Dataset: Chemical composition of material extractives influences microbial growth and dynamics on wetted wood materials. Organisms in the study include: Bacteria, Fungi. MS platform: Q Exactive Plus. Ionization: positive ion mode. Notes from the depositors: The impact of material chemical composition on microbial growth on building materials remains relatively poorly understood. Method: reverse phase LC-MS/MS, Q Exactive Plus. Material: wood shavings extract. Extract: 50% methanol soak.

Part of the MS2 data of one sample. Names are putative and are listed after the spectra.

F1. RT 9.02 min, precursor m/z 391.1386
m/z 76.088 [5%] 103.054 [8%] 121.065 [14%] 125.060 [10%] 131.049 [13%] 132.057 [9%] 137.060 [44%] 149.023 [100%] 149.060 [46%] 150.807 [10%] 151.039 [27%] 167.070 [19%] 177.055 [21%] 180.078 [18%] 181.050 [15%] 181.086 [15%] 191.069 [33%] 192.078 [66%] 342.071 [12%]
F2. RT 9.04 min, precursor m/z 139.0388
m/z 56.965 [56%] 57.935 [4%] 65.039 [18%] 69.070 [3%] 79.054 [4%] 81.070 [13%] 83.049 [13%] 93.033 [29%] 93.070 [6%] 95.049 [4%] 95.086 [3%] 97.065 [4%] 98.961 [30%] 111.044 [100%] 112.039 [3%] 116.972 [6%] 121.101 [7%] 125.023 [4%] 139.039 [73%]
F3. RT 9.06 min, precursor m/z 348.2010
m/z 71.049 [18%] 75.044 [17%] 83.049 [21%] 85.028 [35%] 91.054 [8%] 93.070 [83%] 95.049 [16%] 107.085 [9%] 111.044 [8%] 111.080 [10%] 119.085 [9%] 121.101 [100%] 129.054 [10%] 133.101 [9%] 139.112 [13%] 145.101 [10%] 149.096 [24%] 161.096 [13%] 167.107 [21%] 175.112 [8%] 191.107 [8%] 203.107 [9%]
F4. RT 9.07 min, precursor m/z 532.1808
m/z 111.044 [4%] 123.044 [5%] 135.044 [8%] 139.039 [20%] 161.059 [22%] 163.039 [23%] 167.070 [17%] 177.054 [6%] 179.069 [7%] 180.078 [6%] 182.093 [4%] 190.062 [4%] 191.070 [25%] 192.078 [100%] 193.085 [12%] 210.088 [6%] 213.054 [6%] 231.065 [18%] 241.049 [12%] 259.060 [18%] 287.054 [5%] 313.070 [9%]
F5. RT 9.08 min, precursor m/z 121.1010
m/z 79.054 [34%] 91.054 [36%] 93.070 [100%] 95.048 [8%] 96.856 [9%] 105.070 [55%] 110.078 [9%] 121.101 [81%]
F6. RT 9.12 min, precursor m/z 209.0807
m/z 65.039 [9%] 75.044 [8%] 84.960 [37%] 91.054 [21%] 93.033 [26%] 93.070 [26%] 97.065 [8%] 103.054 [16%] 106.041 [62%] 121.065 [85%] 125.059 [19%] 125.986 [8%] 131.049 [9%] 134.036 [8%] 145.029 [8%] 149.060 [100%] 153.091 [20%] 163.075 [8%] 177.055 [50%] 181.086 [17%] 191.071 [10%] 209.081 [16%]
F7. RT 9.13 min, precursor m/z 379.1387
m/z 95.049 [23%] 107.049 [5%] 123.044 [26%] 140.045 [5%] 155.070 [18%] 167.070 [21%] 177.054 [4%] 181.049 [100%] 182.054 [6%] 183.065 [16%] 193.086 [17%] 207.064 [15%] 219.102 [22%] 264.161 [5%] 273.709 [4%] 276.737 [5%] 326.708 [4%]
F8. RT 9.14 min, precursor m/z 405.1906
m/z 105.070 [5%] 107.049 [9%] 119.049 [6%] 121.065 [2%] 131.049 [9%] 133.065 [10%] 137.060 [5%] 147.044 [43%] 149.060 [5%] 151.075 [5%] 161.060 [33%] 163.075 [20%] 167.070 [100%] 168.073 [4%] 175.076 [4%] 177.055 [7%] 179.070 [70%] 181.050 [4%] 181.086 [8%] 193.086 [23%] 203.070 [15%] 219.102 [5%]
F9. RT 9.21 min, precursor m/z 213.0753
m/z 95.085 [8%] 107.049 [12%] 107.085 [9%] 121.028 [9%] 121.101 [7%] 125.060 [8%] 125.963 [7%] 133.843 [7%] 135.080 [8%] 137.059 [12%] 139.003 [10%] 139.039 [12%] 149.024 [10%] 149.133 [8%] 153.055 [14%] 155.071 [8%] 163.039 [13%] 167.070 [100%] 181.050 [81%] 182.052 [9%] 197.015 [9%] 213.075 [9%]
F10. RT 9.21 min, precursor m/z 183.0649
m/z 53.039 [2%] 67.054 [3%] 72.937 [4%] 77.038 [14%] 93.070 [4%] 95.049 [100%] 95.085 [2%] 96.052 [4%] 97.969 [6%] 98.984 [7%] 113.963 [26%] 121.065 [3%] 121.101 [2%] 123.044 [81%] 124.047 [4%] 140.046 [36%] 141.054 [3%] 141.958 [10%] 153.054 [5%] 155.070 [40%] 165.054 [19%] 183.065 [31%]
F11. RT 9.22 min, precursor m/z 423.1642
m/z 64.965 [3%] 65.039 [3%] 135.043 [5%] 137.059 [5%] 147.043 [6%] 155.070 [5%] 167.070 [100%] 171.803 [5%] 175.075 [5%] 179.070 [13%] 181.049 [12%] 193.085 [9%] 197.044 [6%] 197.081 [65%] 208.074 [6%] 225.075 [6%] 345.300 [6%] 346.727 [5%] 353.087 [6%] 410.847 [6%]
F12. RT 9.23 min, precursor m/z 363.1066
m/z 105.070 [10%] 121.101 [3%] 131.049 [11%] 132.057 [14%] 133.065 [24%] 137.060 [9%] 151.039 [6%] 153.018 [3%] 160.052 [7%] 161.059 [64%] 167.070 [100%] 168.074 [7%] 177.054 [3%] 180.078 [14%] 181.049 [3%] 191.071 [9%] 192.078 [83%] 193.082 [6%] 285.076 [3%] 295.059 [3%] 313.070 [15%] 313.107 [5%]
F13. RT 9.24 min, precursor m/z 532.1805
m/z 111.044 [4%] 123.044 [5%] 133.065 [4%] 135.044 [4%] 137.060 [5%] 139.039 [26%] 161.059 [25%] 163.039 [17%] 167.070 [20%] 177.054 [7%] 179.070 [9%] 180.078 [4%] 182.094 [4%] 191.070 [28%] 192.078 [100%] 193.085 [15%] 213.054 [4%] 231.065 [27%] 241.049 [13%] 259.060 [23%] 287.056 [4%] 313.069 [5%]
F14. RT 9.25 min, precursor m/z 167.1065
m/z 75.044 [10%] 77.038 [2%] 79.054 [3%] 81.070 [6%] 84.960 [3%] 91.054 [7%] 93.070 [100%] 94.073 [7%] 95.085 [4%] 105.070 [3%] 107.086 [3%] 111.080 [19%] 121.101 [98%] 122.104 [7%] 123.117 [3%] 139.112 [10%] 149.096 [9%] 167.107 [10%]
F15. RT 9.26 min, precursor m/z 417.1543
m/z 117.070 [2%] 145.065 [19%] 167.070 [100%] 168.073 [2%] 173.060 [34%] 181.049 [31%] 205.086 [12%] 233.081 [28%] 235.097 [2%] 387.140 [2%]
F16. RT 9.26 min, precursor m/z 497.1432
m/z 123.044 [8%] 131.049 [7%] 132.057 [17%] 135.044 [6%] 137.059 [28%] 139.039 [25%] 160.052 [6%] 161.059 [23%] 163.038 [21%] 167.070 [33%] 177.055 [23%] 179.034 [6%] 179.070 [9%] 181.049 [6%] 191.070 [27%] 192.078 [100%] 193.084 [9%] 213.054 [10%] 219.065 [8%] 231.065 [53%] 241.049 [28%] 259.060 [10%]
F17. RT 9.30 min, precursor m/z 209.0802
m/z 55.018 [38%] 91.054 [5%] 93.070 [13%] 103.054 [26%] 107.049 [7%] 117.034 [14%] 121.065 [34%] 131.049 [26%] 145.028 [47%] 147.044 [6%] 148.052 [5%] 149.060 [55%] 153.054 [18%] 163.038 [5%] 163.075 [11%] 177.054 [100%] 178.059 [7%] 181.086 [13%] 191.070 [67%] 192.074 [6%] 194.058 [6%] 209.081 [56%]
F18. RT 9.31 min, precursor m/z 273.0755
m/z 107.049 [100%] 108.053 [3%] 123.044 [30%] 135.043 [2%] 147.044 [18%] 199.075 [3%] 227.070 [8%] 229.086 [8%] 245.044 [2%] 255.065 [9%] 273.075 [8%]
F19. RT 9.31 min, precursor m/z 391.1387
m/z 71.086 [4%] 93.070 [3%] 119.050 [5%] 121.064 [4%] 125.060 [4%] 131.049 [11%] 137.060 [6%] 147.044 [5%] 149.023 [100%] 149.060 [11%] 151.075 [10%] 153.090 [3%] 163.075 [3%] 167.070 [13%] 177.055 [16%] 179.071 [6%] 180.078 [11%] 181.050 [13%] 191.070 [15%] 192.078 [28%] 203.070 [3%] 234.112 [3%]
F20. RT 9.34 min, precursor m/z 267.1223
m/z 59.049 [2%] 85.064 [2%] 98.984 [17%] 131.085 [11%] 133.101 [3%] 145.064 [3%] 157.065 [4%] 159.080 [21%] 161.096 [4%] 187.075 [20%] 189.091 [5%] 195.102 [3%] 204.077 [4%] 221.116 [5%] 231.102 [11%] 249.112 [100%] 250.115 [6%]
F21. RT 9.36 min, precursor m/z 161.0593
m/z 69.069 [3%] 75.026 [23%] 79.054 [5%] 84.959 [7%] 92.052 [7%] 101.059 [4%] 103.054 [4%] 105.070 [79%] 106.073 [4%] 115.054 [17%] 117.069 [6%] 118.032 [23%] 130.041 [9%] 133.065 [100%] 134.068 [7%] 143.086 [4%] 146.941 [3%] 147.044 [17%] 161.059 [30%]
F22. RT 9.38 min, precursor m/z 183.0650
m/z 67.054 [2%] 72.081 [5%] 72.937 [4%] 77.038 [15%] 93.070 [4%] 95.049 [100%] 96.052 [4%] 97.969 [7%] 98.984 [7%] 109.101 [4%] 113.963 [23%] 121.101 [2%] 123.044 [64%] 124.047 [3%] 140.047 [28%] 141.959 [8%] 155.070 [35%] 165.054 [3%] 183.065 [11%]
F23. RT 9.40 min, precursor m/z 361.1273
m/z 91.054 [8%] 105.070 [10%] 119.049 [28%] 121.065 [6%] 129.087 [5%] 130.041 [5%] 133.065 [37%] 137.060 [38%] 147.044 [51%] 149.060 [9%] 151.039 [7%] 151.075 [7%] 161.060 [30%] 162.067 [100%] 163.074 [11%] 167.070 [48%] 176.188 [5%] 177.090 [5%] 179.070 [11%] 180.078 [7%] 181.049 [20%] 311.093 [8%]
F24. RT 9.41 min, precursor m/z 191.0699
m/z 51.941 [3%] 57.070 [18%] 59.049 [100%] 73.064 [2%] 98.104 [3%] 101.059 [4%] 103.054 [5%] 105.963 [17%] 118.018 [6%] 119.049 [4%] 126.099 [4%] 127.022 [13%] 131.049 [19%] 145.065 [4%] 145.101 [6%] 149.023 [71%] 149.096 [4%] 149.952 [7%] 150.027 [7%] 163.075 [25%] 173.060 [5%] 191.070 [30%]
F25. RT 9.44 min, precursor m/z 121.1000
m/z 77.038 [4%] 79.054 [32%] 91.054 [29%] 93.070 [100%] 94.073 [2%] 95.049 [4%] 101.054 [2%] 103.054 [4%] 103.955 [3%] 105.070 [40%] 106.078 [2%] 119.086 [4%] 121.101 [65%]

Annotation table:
F1 (391.1386): C20H23O8+; most likely C20H22O8 as [M+H]+. No structure assigned.
F2 (139.0388): Fragments: 125.023 C6H5O3+, 111.044 C6H7O2+, 93.033 C6H5O+, 83.049 C5H7O+, 65.039 C5H5+. The ion is C7H7O3+. May be an in-source fragment. Confidence 1.00.
F3 (348.2010): C16H30NO7+; most likely C16H26O7 as [M+NH4]+. No structure assigned.
F4 (532.1808): The ion is C26H30NO11+.
F5 (121.1010): Main product ions: 105.070 C8H9+, 93.070 C7H9+, 91.054 C7H7+, 79.054 C6H7+. The ion is C9H13+. Confidence 1.00.
F6 (209.0807): The ion is C11H13O4+.
F7 (379.1387): The ion is C19H23O8+. Confidence 0.99.
F8 (405.1906): The ion is C22H29O7+.
Structure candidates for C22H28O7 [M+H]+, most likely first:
COCC=Cc1ccc(OC(CO)C(OC)c2ccc(O)c(OC)c2)c(OC)c1, p=4%
C=CCc1cc(OC)c(OC(C)C(O)c2cc(OC)c(O)c(OC)c2)c(OC)c1, p=4%
COCC=Cc1ccc(OC(COC)C(O)c2ccc(O)c(OC)c2)c(OC)c1, p=4%
none of these, p=88%
F9 (213.0753): C10H13O5+; most likely C10H12O5 as [M+H]+. No structure assigned. Confidence 0.99.
Structure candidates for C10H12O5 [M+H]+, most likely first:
2-(4-hydroxy-3-methoxyphenyl)-2-methoxyacetic acid, COc1cc(C(OC)C(=O)O)ccc1O, p=41%
4,6-dimethoxy-3a,4,7,7a-tetrahydro-2-benzofuran-1,3-dione, COC1=CC(OC)C2C(=O)OC(=O)C2C1, p=7%
3-(3,4-Dihydroxyphenyl)-2-methoxypropionic acid, COC(Cc1ccc(O)c(O)c1)C(=O)O, p=4%
2-hydroxy-1-(4-hydroxyphenyl)-2,2-dimethoxyethanone, COC(O)(OC)C(=O)c1ccc(O)cc1, p=4%
none of these, p=44%
F10 (183.0649): C9H11O4+; most likely C9H10O4 as [M+H]+. No structure assigned.
Structure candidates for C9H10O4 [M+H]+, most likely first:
Syringaldehyde, COc1cc(C=O)cc(OC)c1O, p=14%
5-hydroxy-2,4-dimethoxybenzaldehyde, COc1cc(OC)c(C=O)cc1O, p=3%
4-hydroxy-2,5-dimethoxybenzaldehyde, COc1cc(C=O)c(OC)cc1O, p=3%
none of these, p=80%
F11 (423.1642): C21H27O9+; most likely C21H26O9 as [M+H]+. No structure assigned.
Structure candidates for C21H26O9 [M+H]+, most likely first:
COc1cc(C(=O)C(CO)Oc2c(OC)cc(C(C)O)cc2OC)cc(OC)c1O (in silico), p=9%
COc1cc(C(CO)C(=O)C(CO)c2cc(OC)c(O)c(OC)c2)cc(OC)c1O, p=5%
COc1cc(C(O)C(CO)Oc2c(OC)cc(C(=O)CCO)cc2OC)ccc1O, p=4%
none of these, p=82%
F12 (363.1066): Fragment formulas: 313.070 C17H13O6+, 167.070 C9H11O3+, 161.059 C10H9O2+, 133.065 C9H9O+, 131.049 C9H7O+, 105.070 C8H9+. C18H19O8+; most likely C18H18O8 as [M+H]+. No structure assigned. Confidence 0.99.
F13 (532.1805): The ion is C26H30NO11+.
F14 (167.1065): Main product ions: 139.112 C9H15O+, 121.101 C9H13+, 111.080 C7H11O+, 93.070 C7H9+. The ion is C10H15O2+. May be an in-source fragment. Confidence 1.00.
F15 (417.1543): Fragments: 173.060 C11H9O2+, 167.070 C9H11O3+. The ion is C22H25O8+. Confidence 0.99.
Structure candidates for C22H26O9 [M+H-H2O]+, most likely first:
Ciwujiatone, COc1cc(C(=O)C2COC(c3cc(OC)c(O)c(OC)c3)C2CO)cc(OC)c1O, p=34%
none of these, p=66%
F16 (497.1432): The ion is C26H25O10+. Confidence 0.98.
F17 (209.0802): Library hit: Sinapaldehyde; C11H12O4; [M+H]+; COc1cc(C=CC=O)cc(OC)c1O.
F18 (273.0755): C15H13O5+; most likely C15H12O5 as [M+H]+. No structure assigned.
Structure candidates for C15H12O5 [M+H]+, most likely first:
BIDD:ER0071, O=C1c2c(O)cc(O)cc2OCC1c1ccc(O)cc1, p=15%
O=C1c2c(O)cc(O)cc2OC1Cc1ccc(O)cc1 (in silico), p=3%
none of these, p=82%
F19 (391.1387): C20H23O8+; most likely C20H22O8 as [M+H]+. No structure assigned.
F20 (267.1223): C14H19O5+; most likely C14H18O5 as [M+H]+. No structure assigned.
F21 (161.0593): The ion is C10H9O2+.
F22 (183.0650): The precursor loses CO (carbon monoxide) to 155.070. [M+H]+ of Syringaldehyde (C9H10O4); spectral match. c1(C=O)cc(OC)c(O)c(OC)c1. Class: Benzenoids > Phenols.
F23 (361.1273): Fragment formulas: 167.070 C9H11O3+, 161.060 C10H9O2+, 147.044 C9H7O2+, 137.060 C8H9O2+, 133.065 C9H9O+, 119.049 C8H7O+. C19H21O7+; most likely C19H20O7 as [M+H]+. No structure assigned. Confidence 0.77.
F24 (191.0699): The ion is C11H11O3+.
Structure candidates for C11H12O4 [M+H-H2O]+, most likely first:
Methyl ferulate, COC(=O)C=Cc1ccc(O)c(OC)c1, p=13%
none of these, p=87%
F25 (121.1000): Assigned ions: 105.070 C8H9+, 93.070 C7H9+. The ion is C9H13+. Confidence 0.92.
